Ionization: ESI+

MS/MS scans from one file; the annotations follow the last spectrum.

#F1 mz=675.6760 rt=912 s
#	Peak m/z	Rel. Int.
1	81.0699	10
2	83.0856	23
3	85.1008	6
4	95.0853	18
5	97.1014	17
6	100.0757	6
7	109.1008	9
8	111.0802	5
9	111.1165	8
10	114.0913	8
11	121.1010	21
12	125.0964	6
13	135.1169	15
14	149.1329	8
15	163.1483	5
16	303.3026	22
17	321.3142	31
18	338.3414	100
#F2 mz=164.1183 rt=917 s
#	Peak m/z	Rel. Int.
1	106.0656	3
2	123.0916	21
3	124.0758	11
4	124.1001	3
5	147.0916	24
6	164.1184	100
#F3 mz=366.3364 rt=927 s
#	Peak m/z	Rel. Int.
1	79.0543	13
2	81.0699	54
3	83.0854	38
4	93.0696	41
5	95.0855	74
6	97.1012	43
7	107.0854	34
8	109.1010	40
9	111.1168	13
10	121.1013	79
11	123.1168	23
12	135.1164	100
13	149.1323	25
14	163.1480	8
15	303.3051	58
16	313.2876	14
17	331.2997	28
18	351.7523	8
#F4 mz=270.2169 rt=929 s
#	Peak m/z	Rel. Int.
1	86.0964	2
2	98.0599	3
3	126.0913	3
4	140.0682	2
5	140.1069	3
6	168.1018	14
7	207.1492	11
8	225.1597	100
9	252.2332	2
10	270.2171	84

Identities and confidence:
F1 (675.6760): Ion formula C44H87N2O2+; adduct and structure open. Class: Fatty Acyls.
Assigned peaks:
81.0699 C6H9+
83.0856 C6H11+
85.1008 C6H13+
95.0853 C7H11+
97.1014 C7H13+
100.0757 C5H10NO+
109.1008 C8H13+
111.0802 C7H11O+
111.1165 C8H15+
114.0913 C6H12NO+
121.1010 C9H13+
125.0964 C8H13O+
135.1169 C10H15+
149.1329 C11H17+
163.1483 C12H19+
321.3142 C22H41O+
338.3414 C22H44NO+
F2 (164.1183): Ion formula C9H14N3+; adduct and structure open.
Assigned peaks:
106.0656 C7H8N+ loss of C2H6N2
123.0916 C7H11N2+ loss of C2H3N
147.0916 C9H11N2+ loss of NH3
164.1184 C9H14N3+ precursor
F3 (366.3364): Ion formula C23H44NO2+; adduct and structure open.
Assigned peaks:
79.0543 C6H7+
81.0699 C6H9+
83.0854 C6H11+
93.0696 C7H9+
95.0855 C7H11+
97.1012 C7H13+
107.0854 C8H11+
109.1010 C8H13+
111.1168 C8H15+
121.1013 C9H13+
123.1168 C9H15+
135.1164 C10H15+
149.1323 C11H17+
163.1480 C12H19+
303.3051 C22H39+ loss of CH5NO2
313.2876 C23H37+ loss of 2 H2O + NH3
331.2997 C23H39O+ loss of H2O + NH3
Candidates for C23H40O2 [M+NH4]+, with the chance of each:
7-pentadecyl-3-oxatricyclo[3.2.1.11,5]nonan-2-one, CCCCCCCCCCCCCCCC1CC23COC(=O)C1(C2)C3 0.06
CC(C)CCCCCCCCCCCCC1CC23COC(=O)C1(C2)C3 0.03
C=C1CC(CCCCCCCCC=CCCCCCCCC)OC1=O (in silico) 0.03
none of these 0.88
F4 (270.2169): C14H28N3O2+; most likely C14H27N3O2 as [M+H]+. No structure assigned.
Assigned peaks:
168.1018 C9H14NO2+
207.1492 C12H19N2O+ loss of C2H9NO
225.1597 C12H21N2O2+ loss of C2H7N
270.2171 C14H28N3O2+ precursor
